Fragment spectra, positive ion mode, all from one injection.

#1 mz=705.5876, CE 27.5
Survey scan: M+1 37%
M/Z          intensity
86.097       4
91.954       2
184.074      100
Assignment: Ion C39H82N2O6P+, likely [M+H]+ of C39H81N2O6P; structure open. Likely class: Sphingolipids. Confidence 0.92. Observed at 9.1 min.
Annotated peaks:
184.074 C5H15NO4P+

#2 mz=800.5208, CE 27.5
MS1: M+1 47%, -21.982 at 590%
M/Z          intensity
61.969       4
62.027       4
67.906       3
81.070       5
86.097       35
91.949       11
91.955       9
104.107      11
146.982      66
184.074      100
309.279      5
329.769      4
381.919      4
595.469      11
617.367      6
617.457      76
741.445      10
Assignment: The ion is C44H76NNaO8P+. Likely class: Glycerophospholipids. Confidence 0.97. Observed at 6.9 min.
Annotated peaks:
741.445 C41H67NaO8P+ (C3H9N lost)
146.982 C2H5NaO4P+
104.107 C5H14NO+
86.097 C5H12N+
81.070 C6H9+

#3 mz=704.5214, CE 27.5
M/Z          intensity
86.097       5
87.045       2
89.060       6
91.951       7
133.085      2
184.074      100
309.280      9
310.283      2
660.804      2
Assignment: The ion is C38H75NO8P+. Likely class: Glycerophospholipids. Confidence 0.98. Observed at 7.6 min.
Annotated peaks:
309.280 C20H37O2+
184.074 C5H15NO4P+
86.097 C5H12N+

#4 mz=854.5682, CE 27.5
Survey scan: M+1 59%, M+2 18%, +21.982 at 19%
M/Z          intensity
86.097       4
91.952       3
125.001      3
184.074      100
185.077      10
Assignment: phosphatidylcholine; PC 42:10; C50H80NO8P; [M+H]+. Observed at 7.3 min.
Annotated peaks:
184.074 C5H15NO4P+
86.097 C5H12N+

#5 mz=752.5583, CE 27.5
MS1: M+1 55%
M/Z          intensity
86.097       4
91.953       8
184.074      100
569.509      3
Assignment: Ion formula probably C43H79NO7P+. This ion alone may not settle the call. Confidence 0.82. Observed at 8.8 min.
Annotated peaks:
184.074 C5H15NO4P+
86.097 C5H12N+

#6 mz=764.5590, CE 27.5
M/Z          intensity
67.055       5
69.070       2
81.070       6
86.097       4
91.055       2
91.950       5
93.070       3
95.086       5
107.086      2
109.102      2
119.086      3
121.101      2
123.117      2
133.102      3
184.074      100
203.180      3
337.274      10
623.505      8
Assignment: Ion C44H79NO7P+, likely [M+H]+ of C44H78NO7P; structure open. Likely class: Glycerophospholipids. Confidence 0.93. Observed at 8.1 min.
Annotated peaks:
337.274 C21H37O3+
184.074 C5H15NO4P+
95.086 C7H11+
81.070 C6H9+
67.055 C5H7+

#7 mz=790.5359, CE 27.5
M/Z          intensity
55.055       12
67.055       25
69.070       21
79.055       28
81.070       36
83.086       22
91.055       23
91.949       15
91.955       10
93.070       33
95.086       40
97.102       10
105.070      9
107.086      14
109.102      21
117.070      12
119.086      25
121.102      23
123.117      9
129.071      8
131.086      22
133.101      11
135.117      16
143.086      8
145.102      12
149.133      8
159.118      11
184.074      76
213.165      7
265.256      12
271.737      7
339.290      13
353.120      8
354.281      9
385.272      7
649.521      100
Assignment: The ion is C45H77NO8P+. Likely class: Glycerophospholipids. Confidence 1.00. Observed at 8.9 min.
Annotated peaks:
649.521 C43H69O4+
354.281 C24H36NO+
353.120 C24H17O3+
339.290 C21H39O3+
213.165 C16H21+
184.074 C5H15NO4P+
159.118 C12H15+
149.133 C11H17+
145.102 C11H13+
143.086 C11H11+
135.117 C10H15+
133.101 C10H13+
131.086 C10H11+
129.071 C10H9+
123.117 C9H15+
121.102 C9H13+
119.086 C9H11+
117.070 C9H9+
109.102 C8H13+
107.086 C8H11+
105.070 C8H9+
97.102 C7H13+
95.086 C7H11+
93.070 C7H9+
91.055 C7H7+
83.086 C6H11+
81.070 C6H9+
79.055 C6H7+
69.070 C5H9+
67.055 C5H7+
55.055 C4H7+

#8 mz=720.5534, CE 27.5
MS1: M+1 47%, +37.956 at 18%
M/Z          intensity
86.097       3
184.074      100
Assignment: The ion is C39H79NO8P+. Likely class: Glycerophospholipids. Confidence 1.00. Observed at 9.5 min.
Annotated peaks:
184.074 C5H15NO4P+

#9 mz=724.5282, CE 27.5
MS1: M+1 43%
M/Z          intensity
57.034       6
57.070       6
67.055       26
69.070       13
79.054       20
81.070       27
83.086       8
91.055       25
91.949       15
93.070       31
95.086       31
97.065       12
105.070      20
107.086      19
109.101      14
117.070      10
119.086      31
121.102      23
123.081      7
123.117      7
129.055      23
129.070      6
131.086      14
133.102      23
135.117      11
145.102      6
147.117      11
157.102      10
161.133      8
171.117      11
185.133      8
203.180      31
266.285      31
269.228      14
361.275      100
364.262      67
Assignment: The ion is C41H75NO7P+. Likely class: Glycerophospholipids. Confidence 1.00. Observed at 10.3 min.
Annotated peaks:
361.275 C23H37O3+
269.228 C20H29+
266.285 C18H36N+
203.180 C15H23+
185.133 C14H17+
171.117 C13H15+
161.133 C12H17+
157.102 C12H13+
147.117 C11H15+
145.102 C11H13+
135.117 C10H15+
133.102 C10H13+
131.086 C10H11+
129.070 C10H9+
129.055 C6H9O3+
123.117 C9H15+
123.081 C8H11O+
121.102 C9H13+
119.086 C9H11+
117.070 C9H9+
109.101 C8H13+
107.086 C8H11+
105.070 C8H9+
97.065 C6H9O+
95.086 C7H11+
93.070 C7H9+
91.055 C7H7+
83.086 C6H11+
81.070 C6H9+
79.054 C6H7+
69.070 C5H9+
67.055 C5H7+
57.070 C4H9+
57.034 C3H5O+

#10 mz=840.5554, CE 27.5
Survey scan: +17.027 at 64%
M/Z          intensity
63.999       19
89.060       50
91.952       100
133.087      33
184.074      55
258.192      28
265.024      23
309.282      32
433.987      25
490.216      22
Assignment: The ion is best explained as C49H79NO8P+. Observed at 7.5 min.
Annotated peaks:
490.216 C26H35O7P+•
309.282 C20H37O2+
184.074 C5H15NO4P+

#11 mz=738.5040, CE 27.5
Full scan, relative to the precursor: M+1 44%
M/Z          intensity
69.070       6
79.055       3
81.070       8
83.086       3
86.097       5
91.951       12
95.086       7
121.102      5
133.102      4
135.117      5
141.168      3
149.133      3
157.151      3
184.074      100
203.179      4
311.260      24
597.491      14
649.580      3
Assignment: The ion is C41H73NO8P+. Likely class: Glycerophospholipids. Confidence 0.99. Observed at 7.7 min.
Annotated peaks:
597.491 C39H65O4+
311.260 C19H35O3+
203.179 C15H23+
184.074 C5H15NO4P+
135.117 C10H15+
133.102 C10H13+
121.102 C9H13+
95.086 C7H11+
86.097 C5H12N+
81.070 C6H9+
69.070 C5H9+

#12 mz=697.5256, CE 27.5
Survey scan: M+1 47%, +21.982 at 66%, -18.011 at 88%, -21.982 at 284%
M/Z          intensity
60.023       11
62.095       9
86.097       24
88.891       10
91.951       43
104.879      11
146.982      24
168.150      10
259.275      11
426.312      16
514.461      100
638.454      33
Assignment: Lipid SM 32:1;O2 (C37H75N2O6P, [M+Na]+); chains and positions are not fixed. Confidence 0.97. Observed at 7.2 min.
Annotated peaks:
638.454 C34H66NNaO6P+ (C3H9N lost)
259.275 C15H35N2O+
146.982 C2H5NaO4P+
86.097 C5H12N+

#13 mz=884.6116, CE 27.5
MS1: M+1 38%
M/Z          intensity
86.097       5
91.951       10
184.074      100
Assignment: phosphatidylcholine; PC 44:9; C52H86NO8P; [M+H]+. Only the total of carbons and double bonds is known. Observed at 9.0 min.
Annotated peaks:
184.074 C5H15NO4P+
86.097 C5H12N+

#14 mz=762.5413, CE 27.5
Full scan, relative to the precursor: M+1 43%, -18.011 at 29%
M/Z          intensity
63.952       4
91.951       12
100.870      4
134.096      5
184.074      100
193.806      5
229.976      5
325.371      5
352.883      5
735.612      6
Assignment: Level 3: PC O-36:7 | C44H76NO7P | [M+H]+. Observed at 7.6 min.
Annotated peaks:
184.074 C5H15NO4P+
134.096 C9H12N+

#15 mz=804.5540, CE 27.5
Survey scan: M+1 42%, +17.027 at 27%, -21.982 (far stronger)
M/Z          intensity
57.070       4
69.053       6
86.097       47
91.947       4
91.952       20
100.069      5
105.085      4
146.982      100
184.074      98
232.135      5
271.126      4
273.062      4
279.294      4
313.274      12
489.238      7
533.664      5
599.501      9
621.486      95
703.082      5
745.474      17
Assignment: The ion is C44H80NNaO8P+. Likely class: Glycerophospholipids. Confidence 0.96. Observed at 9.9 min.
Annotated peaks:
489.238 C25H39NaO6P+
313.274 C19H37O3+
232.135 C14H18NO2+
146.982 C2H5NaO4P+
86.097 C5H12N+

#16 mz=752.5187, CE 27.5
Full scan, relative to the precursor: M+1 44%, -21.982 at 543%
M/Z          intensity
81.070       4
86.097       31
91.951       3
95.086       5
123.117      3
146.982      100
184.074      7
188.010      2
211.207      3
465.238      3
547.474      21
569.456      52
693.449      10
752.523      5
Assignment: Ion C40H76NNaO8P+, likely [M+Na]+ of C40H76NO8P; structure open. Likely class: Glycerophospholipids. Confidence 0.96. Observed at 7.5 min.
Annotated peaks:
752.523 precursor
693.449 C37H67NaO8P+ (C3H9N lost)
146.982 C2H5NaO4P+
95.086 C7H11+
86.097 C5H12N+

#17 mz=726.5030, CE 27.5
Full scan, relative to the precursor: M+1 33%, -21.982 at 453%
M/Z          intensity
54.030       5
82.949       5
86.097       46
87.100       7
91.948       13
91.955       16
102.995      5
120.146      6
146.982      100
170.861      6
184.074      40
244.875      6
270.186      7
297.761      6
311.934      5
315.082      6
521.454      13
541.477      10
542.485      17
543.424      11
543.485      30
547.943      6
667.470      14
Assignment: Ion C38H74NNaO8P+, likely [M+Na]+ of C38H74NO8P; structure open. Likely class: Glycerophospholipids. Confidence 0.96. Observed at 7.1 min.
Annotated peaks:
146.982 C2H5NaO4P+
86.097 C5H12N+

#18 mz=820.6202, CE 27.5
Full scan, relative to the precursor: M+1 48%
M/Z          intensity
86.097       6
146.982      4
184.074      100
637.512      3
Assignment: Ion C48H87NO7P+, likely [M+H]+ of C48H86NO7P; structure open. Likely class: Glycerophospholipids. Confidence 0.91. Observed at 10.0 min.
Annotated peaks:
184.074 C5H15NO4P+
86.097 C5H12N+

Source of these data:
Species: Mus musculus
Mass spectrometer: Thermo Q Exactive Orbitrap
This injection: material: blood plasma; treatment: vehicle; medium: high-fat diet; sample source: Plasma; diet: HFD; chromatography: Reversed phase; Thermo Acclaim C30 (150 x 2.1mm,3um)
Project: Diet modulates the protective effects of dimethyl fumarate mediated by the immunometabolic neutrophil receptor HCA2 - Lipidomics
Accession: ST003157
